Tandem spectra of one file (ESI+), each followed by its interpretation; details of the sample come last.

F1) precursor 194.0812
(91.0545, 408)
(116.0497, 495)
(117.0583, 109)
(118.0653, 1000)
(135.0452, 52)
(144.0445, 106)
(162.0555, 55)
Likely formula C10H11NO3 ([M+H]+, ion C10H12NO3+). Observed at 8.6 min.
Annotated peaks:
- 162.0555 C9H8NO2+ (loss of CH4O)
- 144.0445 C9H6NO+ (loss of CH6O2)
- 135.0452 C8H7O2+ (loss of C2H5NO)
- 118.0653 C8H8N+ (loss of C2H4O3)
- 117.0583 C8H7N+•
- 116.0497 C8H6N+ (loss of C2H6O3)
- 91.0545 C7H7+ (loss of C3H5NO3)

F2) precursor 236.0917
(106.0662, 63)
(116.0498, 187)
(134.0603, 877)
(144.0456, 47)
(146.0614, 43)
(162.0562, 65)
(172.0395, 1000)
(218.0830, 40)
Likely formula C12H13NO4 ([M+H]+, ion C12H14NO4+). Observed at 8.1 min.
Annotated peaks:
- 172.0395 C10H6NO2+ (loss of C2H8O2)
- 162.0562 C9H8NO2+ (loss of C3H6O2)
- 146.0614 C9H8NO+ (loss of C3H6O3)
- 144.0456 C9H6NO+ (loss of C3H8O3)
- 134.0603 C8H8NO+ (loss of C4H6O3)
- 116.0498 C8H6N+ (loss of C4H8O4)
- 106.0662 C7H8N+ (loss of C5H6O4)

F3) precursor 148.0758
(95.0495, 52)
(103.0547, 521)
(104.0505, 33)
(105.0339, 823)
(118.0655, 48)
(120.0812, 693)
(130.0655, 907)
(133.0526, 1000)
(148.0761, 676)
[M+H]+ of 3-methyl-2-oxindole (C9H9NO); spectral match. CC1C(O)=Nc2ccccc21. Compound class: Organoheterocyclic compounds > Indoles and derivatives. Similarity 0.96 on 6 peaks. Observed at 8.2 min.
Annotated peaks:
- 148.0761 C9H10NO+ precursor
- 133.0526 C8H7NO+•
- 130.0655 C9H8N+ (loss of H2O)
- 120.0812 C8H10N+ (loss of CO)
- 118.0655 C8H8N+ (loss of CH2O)
- 105.0339 C7H5O+ (loss of C2H5N)
- 103.0547 C8H7+ (loss of CH3NO)

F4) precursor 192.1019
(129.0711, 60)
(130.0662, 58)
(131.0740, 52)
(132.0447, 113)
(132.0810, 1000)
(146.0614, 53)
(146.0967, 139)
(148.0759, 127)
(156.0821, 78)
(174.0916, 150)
Ion formula C11H14NO2+; adduct and structure open. Observed at 8.0 min.
Annotated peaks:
- 174.0916 C11H12NO+ (loss of H2O)
- 156.0821 C11H10N+ (loss of 2 H2O)
- 148.0759 C9H10NO+ (loss of C2H4O)
- 146.0967 C10H12N+ (loss of CH2O2)
- 146.0614 C9H8NO+ (loss of C2H6O)
- 132.0810 C9H10N+ (loss of C2H4O2)
- 132.0447 C8H6NO+ (loss of C3H8O)
- 130.0662 C9H8N+ (loss of C2H6O2)
- 129.0711 C10H9+ (loss of CH5NO2)

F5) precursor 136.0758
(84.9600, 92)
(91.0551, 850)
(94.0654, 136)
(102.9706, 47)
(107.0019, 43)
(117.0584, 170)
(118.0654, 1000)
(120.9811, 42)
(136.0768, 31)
Ion formula C8H10NO+; adduct and structure open. Observed at 8.0 min.
Annotated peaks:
- 136.0768 C8H10NO+ precursor
- 118.0654 C8H8N+ (loss of H2O)
- 117.0584 C8H7N+•
- 94.0654 C6H8N+ (loss of C2H2O)
- 91.0551 C7H7+ (loss of CH3NO)

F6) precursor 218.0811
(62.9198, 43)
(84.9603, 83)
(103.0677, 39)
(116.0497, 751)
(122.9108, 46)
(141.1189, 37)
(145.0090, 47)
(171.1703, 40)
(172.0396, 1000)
Likely formula C12H11NO3 ([M+H]+, ion C12H12NO3+). Observed at 8.1 min.
Annotated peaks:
- 172.0396 C10H6NO2+ (loss of C2H6O)
- 116.0497 C8H6N+ (loss of C4H6O3)
Possible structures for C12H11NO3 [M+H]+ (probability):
- ethyl 4-hydroxyquinoline-3-carboxylate, CCOC(=O)c1c[nH]c2ccccc2c1=O 0.18
- ethyl 2-oxo-1H-cyclohepta[b]pyrrole-3-carboxylate, CCOC(=O)c1c2cccccc-2[nH]c1=O 0.07
- ethyl 4-oxo-1H-quinoline-5-carboxylate, CCOC(=O)c1cccc2[nH]ccc(=O)c12 0.04
- none of these 0.71

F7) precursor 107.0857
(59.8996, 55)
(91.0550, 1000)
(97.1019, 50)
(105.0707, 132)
Ion formula C8H11+; adduct and structure open. Observed at 9.2 min.
Annotated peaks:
- 91.0550 C7H7+ (loss of CH4)

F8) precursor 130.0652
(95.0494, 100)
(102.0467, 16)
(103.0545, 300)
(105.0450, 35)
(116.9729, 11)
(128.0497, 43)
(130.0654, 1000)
Ion formula C9H8N+; adduct and structure open. Observed at 9.1 min.
Annotated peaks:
- 130.0654 C9H8N+ precursor
- 103.0545 C8H7+ (loss of HCN)

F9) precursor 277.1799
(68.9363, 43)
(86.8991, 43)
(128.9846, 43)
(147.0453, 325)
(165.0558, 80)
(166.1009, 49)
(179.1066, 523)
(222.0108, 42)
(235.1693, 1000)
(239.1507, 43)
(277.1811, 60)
Ion formula C17H25O3+; adduct and structure open. Observed at 10.0 min.
Annotated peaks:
- 277.1811 C17H25O3+ precursor
- 235.1693 C15H23O2+ (loss of C2H2O)
- 179.1066 C11H15O2+ (loss of C6H10O)
- 165.0558 C9H9O3+ (loss of C8H16)
- 147.0453 C9H7O2+ (loss of C8H18O)
Possible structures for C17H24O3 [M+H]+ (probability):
- C=C(C)COc1cc(C)c(OC(C)=O)c(C(C)(C)C)c1 0.11
- none of these 0.89

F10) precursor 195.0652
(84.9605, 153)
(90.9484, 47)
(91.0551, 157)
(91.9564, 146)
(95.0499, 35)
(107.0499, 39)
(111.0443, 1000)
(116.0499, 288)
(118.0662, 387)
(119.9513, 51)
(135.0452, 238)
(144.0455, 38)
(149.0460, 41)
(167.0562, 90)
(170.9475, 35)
Ion formula C10H11O4+; adduct and structure open. Observed at 8.3 min.
Annotated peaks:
- 135.0452 C8H7O2+ (loss of C2H4O2)
- 111.0443 C6H7O2+ (loss of C4H4O2)
- 91.0551 C7H7+ (loss of C3H4O4)

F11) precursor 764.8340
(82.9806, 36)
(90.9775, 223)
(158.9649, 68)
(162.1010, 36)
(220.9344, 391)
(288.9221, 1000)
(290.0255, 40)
No confident match or formula. Observed at 11.0 min.

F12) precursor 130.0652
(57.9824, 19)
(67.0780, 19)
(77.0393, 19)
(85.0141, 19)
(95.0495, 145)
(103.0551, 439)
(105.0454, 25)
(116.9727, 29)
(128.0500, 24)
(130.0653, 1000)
Ion formula C9H8N+; adduct and structure open. Observed at 8.2 min.
Annotated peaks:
- 130.0653 C9H8N+ precursor
- 103.0551 C8H7+ (loss of HCN)
- 77.0393 C6H5+ (loss of C3H3N)

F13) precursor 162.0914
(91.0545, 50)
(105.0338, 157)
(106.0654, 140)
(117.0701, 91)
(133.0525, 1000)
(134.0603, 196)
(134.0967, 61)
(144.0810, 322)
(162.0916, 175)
Likely formula C10H11NO ([M+H]+, ion C10H12NO+). Class: Indoles and derivatives. Observed at 8.7 min.
Annotated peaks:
- 162.0916 C10H12NO+ precursor
- 144.0810 C10H10N+ (loss of H2O)
- 134.0967 C9H12N+ (loss of CO)
- 134.0603 C8H8NO+ (loss of C2H4)
- 133.0525 C8H7NO+•
- 117.0701 C9H9+ (loss of CH3NO)
- 106.0654 C7H8N+ (loss of C3H4O)
- 105.0338 C7H5O+ (loss of C3H7N)
- 91.0545 C7H7+ (loss of C3H5NO)

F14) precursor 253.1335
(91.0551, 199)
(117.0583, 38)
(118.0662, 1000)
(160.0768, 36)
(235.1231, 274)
Likely formula C16H16N2O ([M+H]+, ion C16H17N2O+). Observed at 8.4 min.
Annotated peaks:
- 235.1231 C16H15N2+ (loss of H2O)
- 118.0662 C8H8N+ (loss of C8H9NO)
- 91.0551 C7H7+ (loss of C9H10N2O)

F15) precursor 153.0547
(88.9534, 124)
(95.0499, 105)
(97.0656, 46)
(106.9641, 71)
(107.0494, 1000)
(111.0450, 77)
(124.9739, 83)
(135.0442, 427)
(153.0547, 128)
Ion formula C8H9O3+; adduct and structure open. Observed at 7.8 min.
Annotated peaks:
- 153.0547 C8H9O3+ precursor
- 135.0442 C8H7O2+ (loss of H2O)
- 111.0450 C6H7O2+ (loss of C2H2O)
- 107.0494 C7H7O+ (loss of CH2O2)
- 97.0656 C6H9O+ (loss of C2O2)
- 95.0499 C6H7O+ (loss of C2H2O2)

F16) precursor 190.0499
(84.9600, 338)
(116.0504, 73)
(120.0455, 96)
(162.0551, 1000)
Likely formula C10H7NO3 ([M+H]+, ion C10H8NO3+). Observed at 8.4 min.
Annotated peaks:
- 162.0551 C9H8NO2+ (loss of CO)
- 120.0455 C7H6NO+ (loss of C3H2O2)
- 116.0504 C8H6N+ (loss of C2H2O3)
Possible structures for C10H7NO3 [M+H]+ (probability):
- Kynurenic acid, O=C(O)c1cc(=O)c2ccccc2[nH]1 0.37
- none of these 0.63

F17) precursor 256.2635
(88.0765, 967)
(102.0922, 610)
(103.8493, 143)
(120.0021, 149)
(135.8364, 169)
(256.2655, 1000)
Likely formula C16H33NO ([M+H]+, ion C16H34NO+). Observed at 11.5 min.
Annotated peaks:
- 256.2655 C16H34NO+ precursor
- 102.0922 C5H12NO+ (loss of C11H22)
- 88.0765 C4H10NO+ (loss of C12H24)
Possible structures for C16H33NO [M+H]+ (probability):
- 4-Dodecylmorpholine, CCCCCCCCCCCCN1CCOCC1 0.42
- Palmitamide, CCCCCCCCCCCCCCCC(N)=O 0.11
- none of these 0.47

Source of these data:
MS platform: Thermo Fusion
Material: metabolite standards
Run type: standard
Data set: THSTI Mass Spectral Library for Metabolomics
